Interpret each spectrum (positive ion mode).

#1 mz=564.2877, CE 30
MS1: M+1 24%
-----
[86.0966, 100] [C5H12N+]
[199.1076, 58] [C9H15N2O3+]
[133.0607, 38] [C4H9N2O3+]
[396.2135, 29] [C19H30N3O6+ (C4H12N2O5 lost)]
[72.0812, 25] [C4H10N+]
[171.1126, 25] [C8H15N2O2+]
[283.1294, 23] [C13H19N2O5+]
[402.2350, 22] [C17H32N5O6+ (C6H10O5 lost)]
[444.2455, 21]
[114.0915, 20] [C6H12NO+]
[255.1338, 20] [C12H19N2O4+]
[564.2864, 19] [C23H42N5O11+ precursor]
[181.0972, 17] [C9H13N2O2+]
[368.2185, 16] [C18H30N3O5+ (C5H12N2O6 lost)]
-----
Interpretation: C23H42N5O11+; most likely C23H41N5O11 as [M+H]+. No structure assigned. Class: Carboxylic acids and derivatives. RT 317 s.

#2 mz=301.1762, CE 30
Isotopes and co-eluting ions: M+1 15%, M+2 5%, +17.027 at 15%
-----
[158.1176, 100] [C8H16NO2+ (C6H9NO3 lost)]
[301.1768, 19] [C14H25N2O5+ precursor]
[90.0550, 14] [C3H8NO2+]
[98.0964, 9] [C6H12N+]
[116.0705, 8] [C5H10NO2+ (C9H15NO3 lost)]
[70.0655, 7] [C4H8N+]
[69.0702, 7] [C5H9+]
[86.0967, 6] [C5H12N+]
[212.1115, 5]
-----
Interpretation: C14H25N2O5+; most likely C14H24N2O5 as [M+H]+. No structure assigned. RT 317 s.

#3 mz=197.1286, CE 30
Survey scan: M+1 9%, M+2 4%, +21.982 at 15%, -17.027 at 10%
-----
[136.1120, 100] [C9H14N+ (CH3NO2 lost)]
[86.0966, 35] [C5H12N+ (C5H5NO2 lost)]
[153.1385, 30] [C9H17N2+ (CO2 lost)]
[80.0498, 20] [C5H6N+ (C5H11NO2 lost)]
[84.0809, 8] [C5H10N+ (C5H7NO2 lost)]
-----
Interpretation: Tentative composition C10H17N2O2+. RT 332 s.

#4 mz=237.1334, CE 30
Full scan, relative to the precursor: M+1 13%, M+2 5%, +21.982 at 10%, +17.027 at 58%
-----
[87.0441, 100] [C4H7O2+ (C6H14O4 lost)]
-----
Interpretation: C10H21O6+; most likely C10H20O6 as [M+H]+. No structure assigned. RT 333 s.

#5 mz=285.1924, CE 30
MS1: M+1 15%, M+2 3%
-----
[285.1920, 100] [C13H25N4O3+ precursor]
[70.0656, 76] [C4H8N+]
[170.1287, 37] [C8H16N3O+ (C5H9NO2 lost)]
[116.0705, 33] [C5H10NO2+ (C8H15N3O lost)]
[100.1121, 26] [C6H14N+ (C7H11N3O3 lost)]
[222.1600, 21] [C12H20N3O+ (CH5NO2 lost)]
[159.1379, 11] [C9H19O2+ (C4H6N4O lost)]
[240.1705, 11] [C12H22N3O2+ (CH3NO lost)]
[71.0860, 10] [C5H11+]
[86.0965, 9] [C5H12N+ (C8H13N3O3 lost)]
[57.0705, 9] [C4H9+]
[89.0598, 7]
[84.0810, 7] [C5H10N+]
[268.1665, 7] [C13H22N3O3+ (NH3 lost)]
-----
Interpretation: C13H25N4O3+; most likely C13H24N4O3 as [M+H]+. No structure assigned. RT 324 s.

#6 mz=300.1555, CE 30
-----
[211.1078, 100] [C10H15N2O3+ (C3H7NO2 lost)]
[141.1022, 70] [C7H13N2O+ (C6H9NO4 lost)]
[116.0706, 65] [C5H10NO2+ (C8H12N2O3 lost)]
[158.1177, 50] [C8H16NO2+ (C5H6N2O3 lost)]
[89.0598, 34] [C4H9O2+]
[86.0965, 33] [C5H12N+]
[283.1754, 24]
[157.1335, 19] [C8H17N2O+ (C5H5NO4 lost)]
[70.0656, 18] [C4H8N+]
[300.1566, 17] [C13H22N3O5+ precursor]
[133.0860, 15]
[90.0551, 14] [C3H8NO2+]
[169.0972, 11] [C8H13N2O2+ (C5H9NO3 lost)]
[254.1498, 9] [C12H20N3O3+ (CH2O2 lost)]
-----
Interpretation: Composition C13H22N3O5+; not identified further. This ion alone may not settle the call. RT 316 s.

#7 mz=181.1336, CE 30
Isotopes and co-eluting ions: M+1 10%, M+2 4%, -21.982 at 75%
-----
[136.1119, 100] [C9H14N+ (CH3NO lost)]
[86.0965, 29] [C5H12N+ (C5H5NO lost)]
[181.1339, 22] [C10H17N2O+ precursor]
[153.1388, 20] [C9H17N2+ (CO lost)]
[80.0497, 18] [C5H6N+ (C5H11NO lost)]
[84.0810, 10] [C5H10N+ (C5H7NO lost)]
[135.0441, 7]
[108.0444, 7] [C6H6NO+ (C4H11N lost)]
[136.0762, 6] [C8H10NO+ (C2H7N lost)]
[69.0706, 5] [C5H9+ (C5H8N2O lost)]
[164.0703, 5]
[107.0488, 5] [C7H7O+ (C3H10N2 lost)]
[139.0395, 4]
-----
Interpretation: Composition C10H17N2O+; not identified further. Possibly formed in the source. RT 326 s.

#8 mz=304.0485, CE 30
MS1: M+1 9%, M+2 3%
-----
[244.0276, 100] [C9H10NO5S+ (C2H4O2 lost)]
[286.0380, 73] [C11H12NO6S+ (H2O lost)]
[304.0491, 47] [C11H14NO7S+ precursor]
[268.0273, 39] [C11H10NO5S+ (2 H2O lost)]
[240.0318, 25] [C10H10NO4S+ (CH2O2 + H2O lost)]
[144.1019, 24]
[202.0167, 24] [C7H8NO4S+ (C4H6O3 lost)]
[86.0965, 21]
[184.0063, 17] [C7H6NO3S+ (C4H8O4 lost)]
[89.0598, 17] [C4H9O2+]
[198.0224, 15] [C8H8NO3S+ (C3H6O4 lost)]
[130.0652, 12] [C9H8N+ (C2H6O7S lost)]
[84.0445, 10] [C4H6NO+]
[84.0811, 9] [C5H10N+]
-----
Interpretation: C11H14NO7S+; most likely C11H13NO7S as [M+H]+. No structure assigned. RT 314 s.

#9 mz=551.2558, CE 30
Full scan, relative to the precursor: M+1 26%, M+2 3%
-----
[84.0446, 100] [C4H6NO+]
[126.0550, 75] [C6H8NO2+]
[129.0658, 49] [C5H9N2O2+]
[86.0965, 46] [C5H12N+]
[431.2140, 45]
[515.2355, 41] [C22H35N4O10+ (2 H2O lost)]
[153.0658, 33] [C7H9N2O2+]
[240.0983, 33] [C10H14N3O4+]
[171.0764, 31] [C7H11N2O3+]
[102.0549, 31] [C4H8NO2+]
[144.0654, 31] [C6H10NO3+]
[243.1338, 30] [C11H19N2O4+]
[273.1087, 27] [C11H17N2O6+]
[389.2026, 27] [C16H29N4O7+ (C6H10O5 lost)]
-----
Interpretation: C22H39N4O12+; most likely C22H38N4O12 as [M+H]+. No structure assigned. RT 317 s.

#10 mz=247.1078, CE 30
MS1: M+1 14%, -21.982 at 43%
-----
[156.0808, 100] [C11H10N+ (C2H5NO3 lost)]
[230.0813, 29] [C13H12NO3+ (NH3 lost)]
[174.0912, 24] [C11H12NO+ (C2H3NO2 lost)]
[144.0808, 17] [C10H10N+ (C3H5NO3 lost)]
[247.1078, 17] [C13H15N2O3+ precursor]
[188.0706, 14] [C11H10NO2+ (C2H5NO lost)]
[219.1124, 11] [C12H15N2O2+ (CO lost)]
[84.0808, 9] [C5H10N+ (C8H5NO3 lost)]
[146.0602, 9] [C9H8NO+ (C4H7NO2 lost)]
[170.0598, 9] [C11H8NO+ (C2H7NO2 lost)]
[229.0981, 9] [C13H13N2O2+ (H2O lost)]
[130.0654, 8] [C9H8N+ (C4H7NO3 lost)]
[184.0755, 8] [C12H10NO+ (CH5NO2 lost)]
[202.0863, 8] [C12H12NO2+ (CH3NO lost)]
-----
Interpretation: C13H15N2O3+; most likely C13H14N2O3 as [M+H]+. No structure assigned. RT 314 s.
Chance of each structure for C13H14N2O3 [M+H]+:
- O=C(O)C1Cc2c([nH]c3ccccc23)C(CO)N1 (0.43)
- 2-amino-5-(1H-indol-3-yl)-4-oxopentanoic acid, NC(CC(=O)Cc1c[nH]c2ccccc12)C(=O)O (0.04)
- none of these (0.53)

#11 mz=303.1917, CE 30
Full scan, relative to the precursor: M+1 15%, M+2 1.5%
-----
[144.1019, 100] [C7H14NO2+ (C7H13NO3 lost)]
[303.1917, 15] [C14H27N2O5+ precursor]
[98.0964, 13] [C6H12N+]
[76.0396, 8] [C2H6NO2+]
[69.0704, 5] [C5H9+]
-----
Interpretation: C14H27N2O5+; most likely C14H26N2O5 as [M+H]+. No structure assigned. RT 333 s.

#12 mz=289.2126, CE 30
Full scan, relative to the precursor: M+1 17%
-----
[130.1226, 100] [C7H16NO+ (C7H13NO3 lost)]
[289.2119, 27] [C14H29N2O4+ precursor]
[130.0863, 16] [C6H12NO2+ (C8H17NO2 lost)]
[86.0966, 6] [C5H12N+]
[84.0811, 5] [C5H10N+]
-----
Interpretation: C14H29N2O4+; most likely C14H28N2O4 as [M+H]+. No structure assigned. RT 325 s.

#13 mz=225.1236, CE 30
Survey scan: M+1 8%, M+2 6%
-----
[136.1119, 100] [C9H14N+ (C2H3NO3 lost)]
[225.1229, 35] [C11H17N2O3+ precursor]
[86.0965, 31] [C5H12N+ (C6H5NO3 lost)]
[181.1333, 23] [C10H17N2O+ (CO2 lost)]
[153.1386, 20] [C9H17N2+ (C2O3 lost)]
[80.0497, 18] [C5H6N+ (C6H11NO3 lost)]
[84.0809, 10] [C5H10N+ (C6H7NO3 lost)]
[152.0342, 9] [C7H6NO3+ (C4H11N lost)]
[122.0235, 9] [C6H4NO2+ (C5H13NO lost)]
[134.0961, 9] [C9H12N+ (C2H5NO3 lost)]
[69.0703, 7] [C5H9+ (C6H8N2O3 lost)]
[162.0914, 6] [C10H12NO+ (CH5NO2 lost)]
[189.1029, 5] [C11H13N2O+ (2 H2O lost)]
[164.1073, 5] [C10H14NO+ (CH3NO2 lost)]
-----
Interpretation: Composition C11H17N2O3+; not identified further. RT 330 s.

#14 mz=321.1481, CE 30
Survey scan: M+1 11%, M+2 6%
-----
[144.1020, 100] [C7H14NO2+ (C6H11NO3S lost)]
[321.1484, 14] [C13H25N2O5S+ precursor]
[98.0962, 8]
[88.0394, 5]
-----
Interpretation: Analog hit: H-Ile-Met-OH | CCC(C)C(N)C(=O)NC(CCSC)C(=O)O | [M+H]+ | delta +58.0055 | +C2H2O2. (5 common, 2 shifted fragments) Formula C13H24N2O5S, [M+H]+. The formula is firmer than the structure. RT 325 s.

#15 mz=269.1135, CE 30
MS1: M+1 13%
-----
[205.0972, 100] [C11H13N2O2+ (CH2O2 + H2O lost)]
[178.0861, 90] [C10H12NO2+ (C2H5NO3 lost)]
[134.0963, 78] [C9H12N+ (C3H5NO5 lost)]
[161.1074, 40] [C10H13N2+ (C2H4O5 lost)]
[269.1129, 28] [C12H17N2O5+ precursor]
[130.0497, 25] [C5H8NO3+ (C7H9NO2 lost)]
[223.1078, 17] [C11H15N2O3+ (CH2O2 lost)]
[84.0810, 16] [C5H10N+ (C7H7NO5 lost)]
[197.1284, 14] [C10H17N2O2+ (C2O3 lost)]
[84.0446, 9] [C4H6NO+ (C8H11NO4 lost)]
[86.0964, 8] [C5H12N+ (C7H5NO5 lost)]
[70.0656, 7] [C4H8N+ (C8H9NO5 lost)]
[89.0598, 7] [C4H9O2+ (C8H8N2O3 lost)]
[206.1000, 6]
-----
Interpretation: C12H17N2O5+; most likely C12H16N2O5 as [M+H]+. No structure assigned. Class: Carboxylic acids and derivatives. RT 320 s.
Chance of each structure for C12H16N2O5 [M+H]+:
- NC(CCCCn1c(C=O)ccc1C(=O)O)C(=O)O (in silico) (0.18)
- none of these (0.82)

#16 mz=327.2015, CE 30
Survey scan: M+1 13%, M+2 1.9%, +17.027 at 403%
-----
[89.0597, 100] [C4H9O2+]
[133.0857, 57]
[98.9840, 25]
[327.2013, 22] [C14H31O8+ precursor]
[177.1121, 14] [C8H17O4+ (C6H14O4 lost)]
[174.9918, 5]
-----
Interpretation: Composition C14H31O8+; not identified further. RT 333 s.

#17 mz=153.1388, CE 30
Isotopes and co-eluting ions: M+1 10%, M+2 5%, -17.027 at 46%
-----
[136.1119, 100] [C9H14N+ (NH3 lost)]
[86.0966, 47] [C5H12N+ (C4H5N lost)]
[80.0497, 34] [C5H6N+ (C4H11N lost)]
[130.9816, 26]
[84.0808, 14] [C5H10N+ (C4H7N lost)]
[97.0646, 13]
[153.1383, 8] [C9H17N2+ precursor]
[109.1011, 7] [C8H13+ (CH4N2 lost)]
[107.0856, 7] [C8H11+ (CH6N2 lost)]
[135.1167, 7]
[111.0438, 7]
[83.0494, 6]
[93.0697, 6] [C7H9+ (C2H8N2 lost)]
[91.0540, 5]
-----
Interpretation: Composition C9H17N2+; not identified further. Possibly formed in the source. RT 330 s.

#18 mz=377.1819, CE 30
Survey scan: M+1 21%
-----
[288.1344, 100] [C15H18N3O3+ (C3H7NO2 lost)]
[235.1440, 93] [C13H19N2O2+ (C5H6N2O3 lost)]
[260.1397, 81] [C14H18N3O2+ (C4H7NO3 lost)]
[129.0658, 80] [C5H9N2O2+]
[122.0600, 52] [C7H8NO+]
[132.0807, 47] [C9H10N+]
[263.1389, 44] [C14H19N2O3+ (C4H6N2O2 lost)]
[86.0965, 44] [C5H12N+]
[159.0914, 39] [C10H11N2+]
[187.0868, 39] [C11H11N2O+ (C7H14N2O4 lost)]
[70.0656, 37] [C4H8N+]
[323.1983, 34]
[164.1070, 30] [C10H14NO+]
[74.0605, 29] [C3H8NO+]
-----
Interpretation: C18H25N4O5+; most likely C18H24N4O5 as [M+H]+. No structure assigned. RT 322 s.
Chance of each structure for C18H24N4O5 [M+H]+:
- CC(NC(=O)C(Cc1c[nH]c2ccccc12)NC(=O)C(N)C(C)O)C(=O)O (0.55)
- none of these (0.45)

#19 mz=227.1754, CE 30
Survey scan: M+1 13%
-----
[114.0913, 100] [C6H12NO+ (C6H11NO lost)]
[149.0963, 9] [C10H13O+ (C2H10N2O lost)]
[86.0967, 9] [C5H12N+ (C7H11NO2 lost)]
[131.0855, 8] [C10H11+ (C2H12N2O2 lost)]
[191.1059, 8]
[209.1175, 5]
[145.1015, 5] [C11H13+ (CH10N2O2 lost)]
[121.1011, 4] [C9H13+ (C3H10N2O2 lost)]
[135.1160, 4] [C10H15+ (C2H8N2O2 lost)]
-----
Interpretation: Composition C12H23N2O2+; not identified further. RT 316 s.

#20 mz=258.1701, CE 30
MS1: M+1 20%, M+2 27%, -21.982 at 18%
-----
[134.0810, 100] [C5H12NO3+ (C8H12O lost)]
[258.1700, 82] [C13H24NO4+ precursor]
[97.1011, 26] [C7H13+ (C6H11NO4 lost)]
[71.0495, 24] [C4H7O+ (C9H17NO3 lost)]
[70.0656, 21] [C4H8N+ (C9H16O4 lost)]
[212.1638, 18] [C12H22NO2+ (CH2O2 lost)]
[88.0757, 13] [C4H10NO+ (C9H14O3 lost)]
[125.0959, 11] [C8H13O+ (C5H11NO3 lost)]
[55.0549, 9] [C4H7+]
[86.0966, 8] [C5H12N+ (C8H12O4 lost)]
[83.0858, 7] [C6H11+ (C7H13NO4 lost)]
[117.0546, 6] [C5H9O3+ (C8H15NO lost)]
[116.0704, 5] [C5H10NO2+ (C8H14O2 lost)]
[107.0851, 5] [C8H11+ (C5H13NO4 lost)]
-----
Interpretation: Composition C13H24NO4+; not identified further. RT 331 s.

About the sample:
Mass spectrometer: Thermo Scientific Q Exactive Plus
Repository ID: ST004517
